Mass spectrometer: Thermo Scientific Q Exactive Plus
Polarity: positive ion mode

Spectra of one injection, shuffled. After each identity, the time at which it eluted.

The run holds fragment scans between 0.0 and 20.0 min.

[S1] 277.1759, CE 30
# large (>25%)
223.144 [C12H19N2O2+ loss of 3 H2O]
# medium (5-25%)
277.176 [C12H25N2O5+ (precursor)],164.107 [C10H14NO+],128.107 [C7H14NO+],163.061 [C6H11O5+],86.097 [C5H12N+],84.081 [C5H10N+],145.134 [C7H17N2O+],84.045 [C4H6NO+]
# small (<5%)
241.155 [C12H21N2O3+ loss of 2 H2O],96.045 [C5H6NO+],70.066 [C4H8N+],224.147,150.091 [C9H12NO+],259.166 [C12H23N2O4+ loss of H2O],130.050 [C5H8NO3+],148.061,72.045
Call: Likely formula C12H24N2O5 ([M+H]+, ion C12H25N2O5+). Likely class: Organooxygen compounds. Observed at 1.3 min.
Chance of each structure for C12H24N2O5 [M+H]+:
0.15 CC(=O)NCCCCCNCC(=O)C(O)C(O)CO (in silico)
0.05 CC(=O)NCCCCCNCC1(O)OCC(O)C1O (in silico)
0.80 other

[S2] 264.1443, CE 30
# large (>25%)
246.134 [C11H20NO5+ loss of H2O],200.128 [C10H18NO3+ loss of CH2O2 + H2O],228.123 [C11H18NO4+ loss of 2 H2O],86.097 [C5H12N+],218.139 [C10H20NO4+ loss of CH2O2]
# medium (5-25%)
182.118 [C10H16NO2+ loss of CH6O4],186.058,131.058,114.055,98.097 [C6H12N+],69.070 [C5H9+],264.143 [C11H22NO6+ (precursor)]
# small (<5%)
84.081 [C5H10N+],87.032,132.102 [C6H14NO2+],128.107 [C7H14NO+],247.136,66.952
Call: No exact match. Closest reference: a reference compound, CC(C)(C)C(N)C(=O)OCC(=O)C(O)C(O)C(O)CO ([M+H]+ 294.1547), shifted by -30.0106 (-CH2O). (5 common, 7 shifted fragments) Likely C11H21NO6, observed as [M+H]+. Treat the relationship as a lead only. Observed at 1.6 min.

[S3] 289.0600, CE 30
# large (>25%)
144.023 [C4H6N3OS+],126.012 [C4H4N3S+],289.061 [C9H13N4O5S+ (precursor)],271.049 [C9H11N4O4S+ loss of H2O]
# medium (5-25%)
116.028 [C3H6N3S+],198.033 [C7H8N3O2S+ loss of C2H5NO3],70.029 [C3H4NO+],88.039 [C3H6NO2+],213.044 [C7H9N4O2S+ loss of C2H4O3]
# small (<5%)
99.001 [C3H3N2S+],84.081 [C5H10N+],170.038,128.008,146.018,60.045,127.016,71.991,70.066
Call: Ion C9H13N4O5S+; neutral C9H12N4O5S, RDBE 6; structure open. Observed at 0.9 min.

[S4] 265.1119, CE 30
# large (>25%)
122.071 [C6H8N3+]
# medium (5-25%)
144.048 [C6H10NOS+]
# small (<5%)
81.045 [C4H5N2+],123.075
Call: Ion formula C12H17N4OS+; adduct and structure open. Likely class: Diazines. Observed at 0.7 min.

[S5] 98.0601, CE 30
# large (>25%)
70.066 [C4H8N+ loss of CO],81.070,69.034 [C4H5O+ loss of CH3N],98.060 [C5H8NO+ (precursor)],68.026,87.004
# medium (5-25%)
72.938,56.943,90.948,79.055,68.022,68.050 [C4H6N+ loss of CH2O],55.055 [C4H7+ loss of HNCO],80.050 [C5H6N+ loss of H2O],71.050 [C4H7O+ loss of HCN]
Call: Ion formula C5H8NO+; adduct and structure open. Observed at 1.6 min.

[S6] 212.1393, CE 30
# large (>25%)
195.113 [C10H15N2O2+ loss of NH3]
# medium (5-25%)
212.140 [C10H18N3O2+ (precursor)],167.118 [C9H15N2O+ loss of CH3NO]
# small (<5%)
70.066 [C4H8N+],125.071,196.116,98.060
Call: Ion formula C10H18N3O2+; adduct and structure open. Likely class: Carboxylic acids and derivatives. Observed at 1.3 min.
Chance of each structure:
0.17 O=C1C2CCCN2C(=O)C2CCCN12 as [M+NH4]+
0.04 NCCCC1NC(=O)C2CCCN2C1=O as [M+H]+
0.79 other

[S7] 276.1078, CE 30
# large (>25%)
138.055 [C7H8NO2+],126.055 [C6H8NO2+]
# medium (5-25%)
144.066 [C6H10NO3+],168.066 [C8H10NO3+],186.076 [C8H12NO4+ loss of C3H6O3],84.045 [C4H6NO+],98.060 [C5H8NO+],96.044 [C5H6NO+],276.108 [C11H18NO7+ (precursor)]
# small (<5%)
118.086 [C5H12NO2+],109.028,97.028,139.058,127.039,81.034
Call: Ion formula C11H18NO7+; adduct and structure open. Likely class: Organooxygen compounds. Observed at 1.4 min.

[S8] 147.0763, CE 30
# large (>25%)
84.045 [C4H6NO+ loss of CH5NO2],84.081,129.066 [C5H9N2O2+ loss of H2O],130.050 [C5H8NO3+ loss of NH3],86.061 [C4H8NO+ loss of CH3NO2],130.086,103.039 [C4H7O3+ loss of CH4N2]
# medium (5-25%)
119.049,102.055 [C4H8NO2+ loss of CH3NO],104.071 [C4H10NO2+ loss of HNCO],58.066 [C3H8N+ loss of C2H3NO3],69.034 [C4H5O+ loss of CH6N2O2],62.007,68.977
Call: Likely formula C5H10N2O3 ([M+H]+, ion C5H11N2O3+). Likely class: Carboxylic acids and derivatives. Observed at 1.5 min.
Chance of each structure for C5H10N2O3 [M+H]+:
0.24 beta-Ureidoisobutyric acid, CC(CNC(N)=O)C(=O)O
0.17 Glutamine, NC(=O)CCC(N)C(=O)O
0.59 other

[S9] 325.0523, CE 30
# large (>25%)
162.022 [C5H8NO3S+ from *SCC(NC(C)=O)C(=O)O]
# medium (5-25%)
164.038 [C5H10NO3S+ from *SCC(NC(C)=O)C(=O)O],279.047 [C9H15N2O4S2+ loss of CH2O2],122.027 [C3H8NO2S+],116.016 [C4H6NOS+],283.042 [C8H15N2O5S2+ loss of C2H2O],237.036 [C7H13N2O3S2+ loss of C3H4O3],120.995 [C3H5O3S+],325.052 [C10H17N2O6S2+ (precursor)],74.006 [C2H4NS+],146.027 [C5H8NO2S+],307.042
# small (<5%)
177.999 [C5H8NO2S2+],162.058,116.053,120.011 [C3H6NO2S+],153.999 [C3H8NO2S2+],104.071
Call: N,N'-Diacetyl-L-cystine, C10H16N2O6S2, [M+H]+, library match (level 2). SMILES CC(=O)NC(CSSCC(NC(C)=O)C(=O)O)C(=O)O. Class: Organic acids and derivatives / Carboxylic acids and derivatives. Observed at 1.0 min.

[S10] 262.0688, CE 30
# large (>25%)
128.071 [C6H10NO2+],84.081 [C5H10N+],199.108,147.113,130.086 [C6H12NO2+],84.045 [C4H6NO+]
# medium (5-25%)
82.065 [C5H8N+],227.066,245.113,133.061,173.092,70.066 [C4H8N+],244.131,88.040 [C3H6NO2+],116.071 [C5H10NO2+],191.103,129.102,244.095
Call: Likely formula C8H17NO6 ([M+K]+, ion C8H17KNO6+). Likely class: Organooxygen compounds. Another ion of the same compound would help confirm this. Observed at 0.8 min.

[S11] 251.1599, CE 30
# large (>25%)
72.081 [C4H10N+],251.160 [C10H23N2O5+ (precursor)],198.112 [C10H16NO3+ loss of 2 H2O + NH3]
# medium (5-25%)
216.123 [C10H18NO4+ loss of H2O + NH3],215.139 [C10H19N2O3+ loss of 2 H2O],233.150 [C10H21N2O4+ loss of H2O],234.134 [C10H20NO5+ loss of NH3],70.066 [C4H8N+],84.081 [C5H10N+]
# small (<5%)
89.107 [C4H13N2+],114.091,154.086,162.076
Call: Likely formula C10H22N2O5 ([M+H]+, ion C10H23N2O5+). Likely class: Organooxygen compounds. Observed at 0.7 min.
Chance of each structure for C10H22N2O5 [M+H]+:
0.05 NCCCCNCC(=O)C(O)C(O)C(O)CO (in silico)
0.04 NCCCCNC1C(O)OC(CO)C(O)C1O (in silico)
0.04 NCCCCNCC1(O)OC(CO)C(O)C1O (in silico)
0.03 NCCCCNC(C=O)C(O)C(O)C(O)CO (in silico)
0.84 other

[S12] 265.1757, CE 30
# large (>25%)
84.081 [C5H10N+],86.097 [C5H12N+],265.176 [C11H25N2O5+ (precursor)],218.984,212.128 [C11H18NO3+ loss of 2 H2O + NH3],229.155 [C11H21N2O3+ loss of 2 H2O],181.134 [C10H17N2O+ loss of CH8O4],247.165 [C11H23N2O4+ loss of H2O]
# medium (5-25%)
103.123 [C5H15N2+],164.107 [C10H14NO+],230.139 [C11H20NO4+ loss of H2O + NH3],242.000,219.985,194.118 [C11H16NO2+ loss of H9NO3],190.989,81.034 [C5H5O+],98.096 [C6H12N+],122.071
Call: Likely formula C11H24N2O5 ([M+H]+, ion C11H25N2O5+). Likely class: Organooxygen compounds. Observed at 0.7 min.
Chance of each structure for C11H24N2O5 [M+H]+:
0.11 NCCCCCNCC(=O)C(O)C(O)C(O)CO (in silico)
0.03 NCCCCCNC(C=O)C(O)C(O)C(O)CO (in silico)
0.86 other

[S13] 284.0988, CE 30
# large (>25%)
152.057 [C5H6N5O+]
Call: Likely formula C10H13N5O5 ([M+H]+, ion C10H14N5O5+). Likely class: Purine nucleosides. Observed at 1.5 min.
Chance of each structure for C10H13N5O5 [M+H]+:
0.43 Guanosine, Nc1nc2c(ncn2C2OC(CO)C(O)C2O)c(=O)[nH]1
0.57 other

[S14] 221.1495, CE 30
# large (>25%)
72.081 [C4H10N+],221.150 [C9H21N2O4+ (precursor)]
# medium (5-25%)
186.113 [C9H16NO3+ loss of H2O + NH3],204.123 [C9H18NO4+ loss of NH3],168.102 [C9H14NO2+ loss of 2 H2O + NH3],185.128 [C9H17N2O2+ loss of 2 H2O],70.066 [C4H8N+],203.139 [C9H19N2O3+ loss of H2O],84.081 [C5H10N+]
# small (<5%)
144.102 [C7H14NO2+ loss of C2H7NO2],126.091,89.107
Call: Likely formula C9H20N2O4 ([M+H]+, ion C9H21N2O4+). Likely class: Organooxygen compounds. Observed at 0.7 min.
Chance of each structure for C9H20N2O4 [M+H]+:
0.18 NCCCCNCC(=O)C(O)C(O)CO (in silico)
0.07 2-(4-aminobutylamino)oxane-3,4,5-triol, NCCCCNC1OCC(O)C(O)C1O
0.75 other

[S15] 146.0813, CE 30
# large (>25%)
84.081 [C5H10N+ loss of CH2O3]
# medium (5-25%)
130.086,57.058
# small (<5%)
70.066,72.081,97.028,69.034,90.063,78.063,56.050
Call: Ion formula C6H12NO3+; adduct and structure open. Observed at 0.7 min.

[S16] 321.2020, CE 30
# large (>25%)
237.160 [C13H21N2O2+ loss of CH8O4],321.202 [C14H29N2O6+ (precursor)],84.081 [C5H10N+],140.107 [C8H14NO+],303.192 [C14H27N2O5+ loss of H2O]
# medium (5-25%)
86.097 [C5H12N+],267.171 [C14H23N2O3+ loss of 3 H2O],164.107 [C10H14NO+],285.181 [C14H25N2O4+ loss of 2 H2O],159.149 [C8H19N2O+],142.123 [C8H16NO+],176.107 [C11H14NO+],132.102 [C6H14NO2+],249.161,116.071 [C5H10NO2+]
# small (<5%)
81.034 [C5H5O+],238.165,110.060 [C6H8NO+]
Call: Likely formula C14H28N2O6 ([M+H]+, ion C14H29N2O6+). Observed at 1.4 min.
Chance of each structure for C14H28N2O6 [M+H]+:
0.20 CCC(=O)NCCCCCNCC(=O)C(O)C(O)C(O)CO (in silico)
0.80 other

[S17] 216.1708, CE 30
# large (>25%)
216.171 [C10H22N3O2+ (precursor)],145.134 [C7H17N2O+ loss of C3H5NO],128.107 [C7H14NO+ loss of C3H8N2O],84.081 [C5H10N+],129.102 [C6H13N2O+ loss of C4H9NO],145.007,112.076 [C6H10NO+],86.097 [C5H12N+],70.066 [C4H8N+],187.144 [C9H19N2O2+ loss of CH3N],198.034,130.086 [C6H12NO2+ loss of C4H10N2]
# medium (5-25%)
147.113 [C6H15N2O2+ loss of C4H7N],170.039,130.050,198.076,157.097 [C7H13N2O2+ loss of C3H9N],116.071 [C5H10NO2+]
Call: Likely formula C10H21N3O2 ([M+H]+, ion C10H22N3O2+). Likely class: Carboxylic acids and derivatives. Observed at 1.7 min.
Chance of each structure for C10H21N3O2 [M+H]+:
0.22 CC(=O)NCCCCCNC(=O)CCN (in silico)
0.78 other

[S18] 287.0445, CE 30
# large (>25%)
144.023 [C4H6N3OS+],126.012 [C4H4N3S+],287.044 [C9H11N4O5S+ (precursor)]
# medium (5-25%)
116.028 [C3H6N3S+],100.076,186.076,171.149
# small (<5%)
99.001 [C3H3N2S+],70.066 [C4H8N+],71.991,84.081,86.024,86.097
Call: Ion formula C9H11N4O5S+; adduct and structure open. Observed at 0.9 min.

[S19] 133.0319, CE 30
# large (>25%)
87.026 [C4H7S+ loss of CH2O2],61.011 [C2H5S+ loss of C3H4O2],133.032 [C5H9O2S+ (precursor)]
# medium (5-25%)
69.055,85.029 [C4H5O2+ loss of CH4S],69.058,105.000 [C3H5O2S+ loss of C2H4],58.995 [C2H3S+ loss of C3H6O2],70.078,72.963
Call: Ion formula C5H9O2S+; adduct and structure open. Observed at 1.3 min.

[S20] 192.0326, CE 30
# large (>25%)
146.027 [C5H8NO2S+ loss of CH2O2],100.022 [C4H6NS+ loss of C2H4O4]
# medium (5-25%)
192.032 [C6H10NO4S+ (precursor)]
# small (<5%)
118.032
Call: Ion formula C6H10NO4S+; adduct and structure open. Likely class: Carboxylic acids and derivatives. Observed at 1.2 min.
Chance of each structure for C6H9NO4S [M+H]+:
0.13 2-methyl-1,3-thiazolidine-2,4-dicarboxylic acid, CC1(C(=O)O)NC(C(=O)O)CS1
0.87 other

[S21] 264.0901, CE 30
# large (>25%)
186.058 [C8H12NO2S+ loss of C2H6O3],264.090 [C10H18NO5S+ (precursor)],228.069 [C10H14NO3S+ loss of 2 H2O],246.079 [C10H16NO4S+ loss of H2O]
# medium (5-25%)
184.043 [C8H10NO2S+ loss of C2H8O3],200.074 [C9H14NO2S+ loss of CH2O2 + H2O],182.063 [C9H12NOS+ loss of CH6O4],170.063 [C8H12NOS+ loss of C2H6O4],216.069 [C9H14NO3S+ loss of CH4O2],157.056,168.048 [C8H10NOS+ loss of C2H8O4]
# small (<5%)
187.062,126.037,61.029
Call: Likely formula C10H17NO5S ([M+H]+, ion C10H18NO5S+). Likely class: Azoles. Observed at 1.4 min.

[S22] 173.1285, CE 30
# large (>25%)
114.091 [C6H12NO+ loss of C2H5NO],128.070 [C6H10NO2+ loss of C2H7N],116.071,86.097 [C5H12N+ loss of C3H5NO2],131.118 [C6H15N2O+ loss of C2H2O]
# medium (5-25%)
72.081 [C4H10N+],70.066 [C4H8N+],156.138,82.065,173.128 [C8H17N2O2+ (precursor)],131.045,85.040,100.076 [C5H10NO+ loss of C3H7NO],127.087,72.045 [C3H6NO+]
# small (<5%)
113.107 [C6H13N2+ loss of C2H4O2],71.050 [C4H7O+],103.123 [C5H15N2+ loss of C3H2O2]
Call: Formula C8H16N2O2, ion [M+H]+. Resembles N-(4-acetamidobutyl)acetamide (CC(=O)NCCCCNC(C)=O) but not peak for peak; possibly an isomer. Class: Organic acids and derivatives / Carboxylic acids and derivatives. Observed at 0.9 min.

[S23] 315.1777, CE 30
# large (>25%)
315.178 [C12H23N6O4+ (precursor)],272.172 [C11H22N5O3+ loss of HNCO],70.066 [C4H8N+],116.071 [C5H10NO2+]
# medium (5-25%)
298.151 [C12H20N5O4+ loss of NH3],239.103,122.027,175.119 [C6H15N4O2+],200.114 [C7H14N5O2+],218.125 [C7H16N5O3+ loss of C5H7NO],164.038,115.087 [C5H11N2O+],112.087 [C5H10N3+],255.145 [C11H19N4O3+ loss of CH4N2O],183.088 [C7H11N4O2+],151.984,105.978,74.024 [C2H4NO2+]
Call: Likely formula C12H22N6O4 ([M+H]+, ion C12H23N6O4+). Likely class: Polypeptides. Observed at 1.5 min.

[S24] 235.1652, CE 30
# large (>25%)
84.081 [C5H10N+],86.097 [C5H12N+],72.081 [C4H10N+],235.166 [C10H23N2O4+ (precursor)],199.144 [C10H19N2O2+ loss of 2 H2O],182.118 [C10H16NO2+ loss of 2 H2O + NH3],200.128 [C10H18NO3+ loss of H2O + NH3],164.107 [C10H14NO+ loss of H9NO3]
# medium (5-25%)
217.155 [C10H21N2O3+ loss of H2O],218.139 [C10H20NO4+ loss of NH3],103.123 [C5H15N2+],181.134 [C10H17N2O+ loss of 3 H2O],81.034 [C5H5O+],70.066 [C4H8N+]
# small (<5%)
158.118 [C8H16NO2+ loss of C2H7NO2],98.097,98.060,145.134
Call: Likely formula C10H22N2O4 ([M+H]+, ion C10H23N2O4+). Likely class: Organooxygen compounds. Observed at 0.7 min.
Chance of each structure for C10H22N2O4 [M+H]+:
0.39 1-(5-aminopentylamino)-3,4,5-trihydroxypentan-2-one, NCCCCCNCC(=O)C(O)C(O)CO
0.03 NCCCCCNCC1OC(O)C(O)C1O (in silico)
0.58 other

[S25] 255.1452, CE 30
# large (>25%)
238.119 [C11H16N3O3+ loss of NH3],195.113 [C10H15N2O2+ loss of CH4N2O]
# medium (5-25%)
70.066 [C4H8N+],84.081 [C5H10N+],124.039 [C6H6NO2+],167.118 [C9H15N2O+ loss of C2H4N2O2],175.123,110.071 [C5H8N3+],148.112 [C10H14N+],239.123,126.055 [C6H8NO2+]
# small (<5%)
130.086 [C6H12NO2+],196.116,125.071,227.140,98.060,98.984,238.094
Call: Likely formula C11H18N4O3 ([M+H]+, ion C11H19N4O3+). Observed at 1.0 min.
Chance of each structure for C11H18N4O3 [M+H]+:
0.22 NC(=O)NCCCC1NC(=O)C2CCCN2C1=O (in silico)
0.78 other

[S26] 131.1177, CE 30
# large (>25%)
114.091 [C6H12NO+ loss of NH3],72.081 [C4H10N+ from *CCCCN]
# medium (5-25%)
72.045 [C3H6NO+ loss of C3H9N],131.118 [C6H15N2O+ (precursor)],128.098
Call: [M+H]+ of C6H14N2O: N-acetylputrescine, CC(=O)NCCCCN. Likely class: Carboximidic acids and derivatives. Observed at 0.8 min.
Chance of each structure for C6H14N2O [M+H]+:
1.00 N-acetylputrescine, CC(=O)NCCCCN
0.00 other

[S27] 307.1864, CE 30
# large (>25%)
223.144 [C12H19N2O2+ loss of CH8O4],84.081 [C5H10N+],307.188 [C13H27N2O6+ (precursor)],126.091 [C7H12NO+],289.176 [C13H25N2O5+ loss of H2O]
# medium (5-25%)
128.107 [C7H14NO+],253.155 [C13H21N2O3+ loss of 3 H2O],86.097 [C5H12N+],271.166 [C13H23N2O4+ loss of 2 H2O],70.066 [C4H8N+],145.134 [C7H17N2O+],164.107 [C10H14NO+],72.081 [C4H10N+],235.145 [C13H19N2O2+ loss of H8O4],176.108 [C11H14NO+]
# small (<5%)
98.097 [C6H12N+],95.049,130.086
Call: Likely formula C13H26N2O6 ([M+H]+, ion C13H27N2O6+). Likely class: Organooxygen compounds. Observed at 0.9 min.
Chance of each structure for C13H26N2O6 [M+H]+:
0.18 CC(=O)NCCCCCNCC(=O)C(O)C(O)C(O)CO (in silico)
0.03 CC(=O)NCCCCCNCC1(O)OC(CO)C(O)C1O (in silico)
0.79 other
